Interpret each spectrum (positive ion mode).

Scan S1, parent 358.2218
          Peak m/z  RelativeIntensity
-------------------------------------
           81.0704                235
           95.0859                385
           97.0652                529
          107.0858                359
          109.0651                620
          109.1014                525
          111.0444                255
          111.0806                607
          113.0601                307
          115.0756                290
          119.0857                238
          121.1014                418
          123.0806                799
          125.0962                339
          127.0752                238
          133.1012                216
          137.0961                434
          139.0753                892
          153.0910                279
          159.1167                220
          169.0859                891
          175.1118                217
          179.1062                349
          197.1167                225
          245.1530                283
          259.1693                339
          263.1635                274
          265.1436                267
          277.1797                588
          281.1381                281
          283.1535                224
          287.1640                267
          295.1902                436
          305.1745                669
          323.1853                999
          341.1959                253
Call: Composition C18H32NO6+; not identified further. Retention time: 7.4 min.
Annotated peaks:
  81.0704 C6H9+
  95.0859 C7H11+
  97.0652 C6H9O+
  107.0858 C8H11+
  109.0651 C7H9O+
  109.1014 C8H13+
  111.0444 C6H7O2+
  111.0806 C7H11O+
  113.0601 C6H9O2+
  115.0756 C6H11O2+
  119.0857 C9H11+
  125.0962 C8H13O+
  127.0752 C7H11O2+
  133.1012 C10H13+
  139.0753 C8H11O2+
  153.0910 C9H13O2+
  159.1167 C12H15+
  169.0859 C9H13O3+
  175.1118 C12H15O+
  179.1062 C11H15O2+
  197.1167 C11H17O3+
  259.1693 C17H23O2+
  265.1436 C15H21O4+
  277.1797 C17H25O3+
  281.1381 C15H21O5+
  287.1640 C18H23O3+
  295.1902 C17H27O4+
  305.1745 C18H25O4+
  323.1853 C18H27O5+
  341.1959 C18H29O6+

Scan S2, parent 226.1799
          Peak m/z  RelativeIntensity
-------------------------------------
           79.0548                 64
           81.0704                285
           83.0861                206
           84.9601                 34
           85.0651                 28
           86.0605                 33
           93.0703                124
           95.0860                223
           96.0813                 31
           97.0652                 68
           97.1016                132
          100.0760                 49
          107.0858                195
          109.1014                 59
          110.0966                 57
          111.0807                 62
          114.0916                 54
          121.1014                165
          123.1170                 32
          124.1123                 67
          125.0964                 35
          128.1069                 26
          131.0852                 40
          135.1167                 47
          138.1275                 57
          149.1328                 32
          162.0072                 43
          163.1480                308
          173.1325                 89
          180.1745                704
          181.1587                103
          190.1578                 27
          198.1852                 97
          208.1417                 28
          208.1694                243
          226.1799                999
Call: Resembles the [M+H-H2O]+ spectrum of Brassylic acid (O=C(O)CCCCCCCCCCCC(=O)O, m/z 227.1642); the precursor differs by +HN -O. Ion formula C13H24NO2+. Treat the relationship as a lead only. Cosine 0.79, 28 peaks. Retention time: 7.4 min.
Annotated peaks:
  79.0548 C6H7+
  81.0704 C6H9+
  83.0861 C6H11+
  85.0651 C5H9O+
  93.0703 C7H9+
  95.0860 C7H11+
  96.0813 C6H10N+
  97.0652 C6H9O+
  97.1016 C7H13+
  100.0760 C5H10NO+
  107.0858 C8H11+
  109.1014 C8H13+
  110.0966 C7H12N+
  111.0807 C7H11O+
  114.0916 C6H12NO+
  123.1170 C9H15+
  124.1123 C8H14N+
  125.0964 C8H13O+
  128.1069 C7H14NO+
  131.0852 C10H11+
  135.1167 C10H15+
  138.1275 C9H16N+
  149.1328 C11H17+
  163.1480 C12H19+
  173.1325 C13H17+
  180.1745 C12H22N+
  181.1587 C12H21O+
  208.1694 C13H22NO+
  226.1799 C13H24NO2+ (precursor)

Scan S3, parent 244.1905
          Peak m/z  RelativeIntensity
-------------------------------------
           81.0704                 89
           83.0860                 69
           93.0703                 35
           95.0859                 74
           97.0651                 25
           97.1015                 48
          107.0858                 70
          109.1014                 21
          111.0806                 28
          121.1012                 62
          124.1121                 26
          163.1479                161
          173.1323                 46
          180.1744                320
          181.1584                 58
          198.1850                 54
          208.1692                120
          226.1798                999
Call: Likely formula C13H25NO3 ([M+H]+, ion C13H26NO3+). Likely class: Fatty Acyls. Retention time: 7.3 min.
Candidates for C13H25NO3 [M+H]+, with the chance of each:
  13-amino-13-oxotridecanoic acid, NC(=O)CCCCCCCCCCCC(=O)O (in silico) 0.21
  none of these 0.79
Annotated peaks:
  81.0704 C6H9+
  83.0860 C6H11+
  95.0859 C7H11+
  97.1015 C7H13+
  107.0858 C8H11+
  163.1479 C12H19+
  173.1323 C13H17+
  180.1744 C12H22N+
  181.1584 C12H21O+
  198.1850 C12H24NO+
  208.1692 C13H22NO+
  226.1798 C13H24NO2+

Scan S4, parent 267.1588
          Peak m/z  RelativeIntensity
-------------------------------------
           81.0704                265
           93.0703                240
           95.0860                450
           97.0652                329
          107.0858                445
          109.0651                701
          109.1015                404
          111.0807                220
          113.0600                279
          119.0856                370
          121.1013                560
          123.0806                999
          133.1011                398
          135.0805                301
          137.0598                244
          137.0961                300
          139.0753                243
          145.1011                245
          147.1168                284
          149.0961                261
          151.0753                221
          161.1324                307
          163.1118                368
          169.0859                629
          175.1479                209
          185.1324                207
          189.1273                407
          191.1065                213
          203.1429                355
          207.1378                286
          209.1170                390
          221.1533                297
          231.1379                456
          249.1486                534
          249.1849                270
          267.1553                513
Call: No annotation. Retention time: 7.5 min.

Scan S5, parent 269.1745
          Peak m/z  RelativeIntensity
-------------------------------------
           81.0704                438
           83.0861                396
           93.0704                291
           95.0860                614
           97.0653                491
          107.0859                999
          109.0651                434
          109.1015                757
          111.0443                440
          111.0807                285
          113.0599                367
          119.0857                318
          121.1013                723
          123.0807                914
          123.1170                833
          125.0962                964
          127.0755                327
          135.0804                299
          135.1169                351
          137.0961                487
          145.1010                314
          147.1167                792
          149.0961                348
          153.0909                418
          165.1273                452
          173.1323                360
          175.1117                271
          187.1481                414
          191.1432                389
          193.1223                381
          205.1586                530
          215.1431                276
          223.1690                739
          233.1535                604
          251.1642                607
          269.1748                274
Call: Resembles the [M+H-H2O]+ spectrum of Dihydroartemisinin (CC1CCC2C(C)C(O)OC3OC4(C)CCC1C32OO4, m/z 267.1591); the precursor differs by +H2. Ion formula C15H25O4+. Most simply two more hydrogens (a reduced form), position undetermined. The formula is firmer than the structure. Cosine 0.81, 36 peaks. Retention time: 7.4 min.
Annotated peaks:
  81.0704 C6H9+
  83.0861 C6H11+
  93.0704 C7H9+
  95.0860 C7H11+
  97.0653 C6H9O+
  107.0859 C8H11+
  109.0651 C7H9O+
  109.1015 C8H13+
  111.0807 C7H11O+
  119.0857 C9H11+
  123.1170 C9H15+
  125.0962 C8H13O+
  135.0804 C9H11O+
  135.1169 C10H15+
  145.1010 C11H13+
  147.1167 C11H15+
  149.0961 C10H13O+
  153.0909 C9H13O2+
  165.1273 C11H17O+
  173.1323 C13H17+
  175.1117 C12H15O+
  187.1481 C14H19+
  191.1432 C13H19O+
  193.1223 C12H17O2+
  205.1586 C14H21O+
  215.1431 C15H19O+
  223.1690 C14H23O2+
  233.1535 C15H21O2+
  251.1642 C15H23O3+
  269.1748 C15H25O4+ (precursor)

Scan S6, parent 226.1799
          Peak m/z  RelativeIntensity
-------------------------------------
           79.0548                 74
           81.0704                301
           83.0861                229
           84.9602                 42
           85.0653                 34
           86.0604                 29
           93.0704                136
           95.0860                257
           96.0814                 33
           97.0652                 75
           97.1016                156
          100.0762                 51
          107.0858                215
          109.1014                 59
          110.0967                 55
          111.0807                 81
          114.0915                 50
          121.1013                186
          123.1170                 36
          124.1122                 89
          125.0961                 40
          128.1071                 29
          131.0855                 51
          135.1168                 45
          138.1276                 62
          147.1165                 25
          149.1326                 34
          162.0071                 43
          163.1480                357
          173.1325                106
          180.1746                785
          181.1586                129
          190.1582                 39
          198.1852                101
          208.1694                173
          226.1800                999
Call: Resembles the [M+H-H2O]+ spectrum of Brassylic acid (O=C(O)CCCCCCCCCCCC(=O)O, m/z 227.1642); the precursor differs by +HN -O. That gives C13H24NO2+. Most simply O replaced by NH (such as acid to amide), position undetermined. Treat the relationship as a lead only. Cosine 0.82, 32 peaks. Retention time: 7.5 min.
Annotated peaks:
  79.0548 C6H7+
  81.0704 C6H9+
  83.0861 C6H11+
  85.0653 C5H9O+
  93.0704 C7H9+
  95.0860 C7H11+
  96.0814 C6H10N+
  97.0652 C6H9O+
  97.1016 C7H13+
  100.0762 C5H10NO+
  107.0858 C8H11+
  109.1014 C8H13+
  110.0967 C7H12N+
  111.0807 C7H11O+
  114.0915 C6H12NO+
  123.1170 C9H15+
  124.1122 C8H14N+
  125.0961 C8H13O+
  128.1071 C7H14NO+
  131.0855 C10H11+
  135.1168 C10H15+
  138.1276 C9H16N+
  147.1165 C11H15+
  149.1326 C11H17+
  163.1480 C12H19+
  173.1325 C13H17+
  180.1746 C12H22N+
  181.1586 C12H21O+
  208.1694 C13H22NO+
  226.1800 C13H24NO2+ (precursor)

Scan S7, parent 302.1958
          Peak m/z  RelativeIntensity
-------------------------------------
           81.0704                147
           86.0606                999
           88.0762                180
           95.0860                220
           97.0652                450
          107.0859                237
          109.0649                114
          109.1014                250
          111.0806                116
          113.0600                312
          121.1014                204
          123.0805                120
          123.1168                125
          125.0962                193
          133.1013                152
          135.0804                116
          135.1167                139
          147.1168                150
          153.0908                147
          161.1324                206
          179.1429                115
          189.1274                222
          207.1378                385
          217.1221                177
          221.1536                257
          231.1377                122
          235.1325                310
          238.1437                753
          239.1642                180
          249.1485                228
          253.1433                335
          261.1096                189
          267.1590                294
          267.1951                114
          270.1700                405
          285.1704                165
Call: Composition C15H28NO5+; not identified further. Retention time: 7.5 min.
Annotated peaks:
  81.0704 C6H9+
  95.0860 C7H11+
  97.0652 C6H9O+
  107.0859 C8H11+
  109.0649 C7H9O+
  109.1014 C8H13+
  111.0806 C7H11O+
  113.0600 C6H9O2+
  123.1168 C9H15+
  125.0962 C8H13O+
  133.1013 C10H13+
  135.0804 C9H11O+
  135.1167 C10H15+
  147.1168 C11H15+
  153.0908 C9H13O2+
  161.1324 C12H17+
  179.1429 C12H19O+
  189.1274 C13H17O+
  207.1378 C13H19O2+
  217.1221 C14H17O2+
  221.1536 C14H21O2+
  231.1377 C15H19O2+
  235.1325 C14H19O3+
  238.1437 C13H20NO3+
  239.1642 C14H23O3+
  249.1485 C15H21O3+
  253.1433 C14H21O4+
  267.1590 C15H23O4+
  270.1700 C14H24NO4+
  285.1704 C15H25O5+

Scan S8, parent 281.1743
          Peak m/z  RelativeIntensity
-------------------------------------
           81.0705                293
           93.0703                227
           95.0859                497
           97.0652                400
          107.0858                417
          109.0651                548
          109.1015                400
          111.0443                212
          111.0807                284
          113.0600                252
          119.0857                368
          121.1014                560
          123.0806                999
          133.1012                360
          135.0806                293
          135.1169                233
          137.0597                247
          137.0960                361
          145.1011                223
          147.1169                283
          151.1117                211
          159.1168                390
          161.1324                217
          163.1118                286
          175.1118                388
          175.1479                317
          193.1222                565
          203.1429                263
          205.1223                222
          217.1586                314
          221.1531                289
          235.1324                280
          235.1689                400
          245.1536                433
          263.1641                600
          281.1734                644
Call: Level 3: related to the [M+H-H2O]+ ion of 5-hydroxyculmorin, CC1(C)C(O)CCC2(C)C3C(O)CC2(C)C(O)C31, with +CO2 (+43.9898 Da). That gives C16H25O4+. The scaffold is a hypothesis. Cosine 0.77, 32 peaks. Retention time: 7.5 min.
Annotated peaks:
  81.0705 C6H9+
  93.0703 C7H9+
  95.0859 C7H11+
  97.0652 C6H9O+
  107.0858 C8H11+
  109.0651 C7H9O+
  109.1015 C8H13+
  111.0443 C6H7O2+
  111.0807 C7H11O+
  113.0600 C6H9O2+
  119.0857 C9H11+
  133.1012 C10H13+
  135.0806 C9H11O+
  135.1169 C10H15+
  137.0597 C8H9O2+
  145.1011 C11H13+
  147.1169 C11H15+
  159.1168 C12H15+
  161.1324 C12H17+
  163.1118 C11H15O+
  175.1479 C13H19+
  193.1222 C12H17O2+
  205.1223 C13H17O2+
  221.1531 C14H21O2+
  235.1689 C15H23O2+
  245.1536 C16H21O2+
  263.1641 C16H23O3+
  281.1734 C16H25O4+ (precursor)

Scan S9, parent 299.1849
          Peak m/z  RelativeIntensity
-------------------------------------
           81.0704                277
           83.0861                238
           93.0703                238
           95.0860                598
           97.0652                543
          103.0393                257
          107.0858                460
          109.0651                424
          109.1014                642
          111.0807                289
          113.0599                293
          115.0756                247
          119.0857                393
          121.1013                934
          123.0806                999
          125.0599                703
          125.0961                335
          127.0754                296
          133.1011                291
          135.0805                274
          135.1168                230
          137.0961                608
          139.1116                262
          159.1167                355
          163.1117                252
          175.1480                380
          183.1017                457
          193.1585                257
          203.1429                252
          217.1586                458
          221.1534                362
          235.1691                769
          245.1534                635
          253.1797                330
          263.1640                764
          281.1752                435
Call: Composition C16H27O5+; not identified further. Retention time: 7.4 min.
Annotated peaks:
  81.0704 C6H9+
  83.0861 C6H11+
  93.0703 C7H9+
  95.0860 C7H11+
  97.0652 C6H9O+
  103.0393 C4H7O3+
  107.0858 C8H11+
  109.0651 C7H9O+
  109.1014 C8H13+
  111.0807 C7H11O+
  113.0599 C6H9O2+
  115.0756 C6H11O2+
  119.0857 C9H11+
  125.0599 C7H9O2+
  125.0961 C8H13O+
  127.0754 C7H11O2+
  133.1011 C10H13+
  135.0805 C9H11O+
  135.1168 C10H15+
  139.1116 C9H15O+
  159.1167 C12H15+
  163.1117 C11H15O+
  175.1480 C13H19+
  183.1017 C10H15O3+
  193.1585 C13H21O+
  203.1429 C14H19O+
  217.1586 C15H21O+
  221.1534 C14H21O2+
  235.1691 C15H23O2+
  245.1534 C16H21O2+
  253.1797 C15H25O3+
  263.1640 C16H23O3+
  281.1752 C16H25O4+

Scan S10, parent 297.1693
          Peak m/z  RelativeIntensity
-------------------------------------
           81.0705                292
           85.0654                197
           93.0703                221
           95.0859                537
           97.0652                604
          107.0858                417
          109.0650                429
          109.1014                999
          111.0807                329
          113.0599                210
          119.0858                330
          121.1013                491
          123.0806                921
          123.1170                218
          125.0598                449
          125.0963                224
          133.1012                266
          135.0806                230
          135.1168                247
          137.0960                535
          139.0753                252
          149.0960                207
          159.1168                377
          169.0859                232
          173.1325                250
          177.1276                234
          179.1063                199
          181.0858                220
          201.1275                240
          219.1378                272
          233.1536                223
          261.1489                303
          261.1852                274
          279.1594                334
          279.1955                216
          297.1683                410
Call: Composition C16H25O5+; not identified further. Retention time: 7.5 min.
Annotated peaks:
  81.0705 C6H9+
  85.0654 C5H9O+
  93.0703 C7H9+
  95.0859 C7H11+
  97.0652 C6H9O+
  107.0858 C8H11+
  109.0650 C7H9O+
  109.1014 C8H13+
  111.0807 C7H11O+
  113.0599 C6H9O2+
  119.0858 C9H11+
  123.1170 C9H15+
  125.0598 C7H9O2+
  125.0963 C8H13O+
  133.1012 C10H13+
  135.0806 C9H11O+
  135.1168 C10H15+
  139.0753 C8H11O2+
  149.0960 C10H13O+
  159.1168 C12H15+
  169.0859 C9H13O3+
  173.1325 C13H17+
  177.1276 C12H17O+
  179.1063 C11H15O2+
  181.0858 C10H13O3+
  201.1275 C14H17O+
  219.1378 C14H19O2+
  233.1536 C15H21O2+
  261.1489 C16H21O3+
  279.1594 C16H23O4+
  297.1683 C16H25O5+ (precursor)

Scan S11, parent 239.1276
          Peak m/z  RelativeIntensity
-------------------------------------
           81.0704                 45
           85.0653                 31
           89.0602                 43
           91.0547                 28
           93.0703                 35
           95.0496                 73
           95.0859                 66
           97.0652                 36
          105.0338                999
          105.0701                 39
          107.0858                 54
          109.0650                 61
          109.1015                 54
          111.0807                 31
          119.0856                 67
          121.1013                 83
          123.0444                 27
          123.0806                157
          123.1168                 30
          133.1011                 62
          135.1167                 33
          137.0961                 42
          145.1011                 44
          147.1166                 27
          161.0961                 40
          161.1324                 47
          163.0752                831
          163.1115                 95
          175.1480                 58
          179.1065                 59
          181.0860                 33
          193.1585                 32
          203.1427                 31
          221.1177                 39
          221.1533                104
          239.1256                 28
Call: Likely formula C13H18O4 ([M+H]+, ion C13H19O4+). Likely class: Benzene and substituted derivatives. Retention time: 7.5 min.
Annotated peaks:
  81.0704 C6H9+
  89.0602 C4H9O2+
  95.0496 C6H7O+
  95.0859 C7H11+
  105.0338 C7H5O+
  107.0858 C8H11+
  109.0650 C7H9O+
  109.1015 C8H13+
  119.0856 C9H11+
  133.1011 C10H13+
  145.1011 C11H13+
  161.0961 C11H13O+
  161.1324 C12H17+
  163.0752 C10H11O2+
  163.1115 C11H15O+
  179.1065 C11H15O2+
  239.1256 C13H19O4+ (precursor)

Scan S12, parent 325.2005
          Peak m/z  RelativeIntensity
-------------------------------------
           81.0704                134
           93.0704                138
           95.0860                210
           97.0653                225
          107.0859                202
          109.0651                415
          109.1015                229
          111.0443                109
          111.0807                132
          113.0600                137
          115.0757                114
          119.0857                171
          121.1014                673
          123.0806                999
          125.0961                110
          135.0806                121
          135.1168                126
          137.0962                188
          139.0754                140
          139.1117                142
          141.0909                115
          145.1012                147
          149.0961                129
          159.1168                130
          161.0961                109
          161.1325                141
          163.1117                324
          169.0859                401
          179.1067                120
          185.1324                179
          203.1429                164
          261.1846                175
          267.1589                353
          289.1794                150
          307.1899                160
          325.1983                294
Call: Composition C18H29O5+; not identified further. Retention time: 7.4 min.
Annotated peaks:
  81.0704 C6H9+
  93.0704 C7H9+
  95.0860 C7H11+
  97.0653 C6H9O+
  107.0859 C8H11+
  109.0651 C7H9O+
  109.1015 C8H13+
  111.0443 C6H7O2+
  111.0807 C7H11O+
  113.0600 C6H9O2+
  115.0757 C6H11O2+
  119.0857 C9H11+
  125.0961 C8H13O+
  135.0806 C9H11O+
  135.1168 C10H15+
  139.0754 C8H11O2+
  139.1117 C9H15O+
  141.0909 C8H13O2+
  145.1012 C11H13+
  149.0961 C10H13O+
  159.1168 C12H15+
  161.0961 C11H13O+
  161.1325 C12H17+
  163.1117 C11H15O+
  169.0859 C9H13O3+
  179.1067 C11H15O2+
  203.1429 C14H19O+
  261.1846 C17H25O2+
  267.1589 C15H23O4+
  289.1794 C18H25O3+
  307.1899 C18H27O4+
  325.1983 C18H29O5+ (precursor)

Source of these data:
Source given for the study: environmental samples
Instrument: Q Exactive
Preparation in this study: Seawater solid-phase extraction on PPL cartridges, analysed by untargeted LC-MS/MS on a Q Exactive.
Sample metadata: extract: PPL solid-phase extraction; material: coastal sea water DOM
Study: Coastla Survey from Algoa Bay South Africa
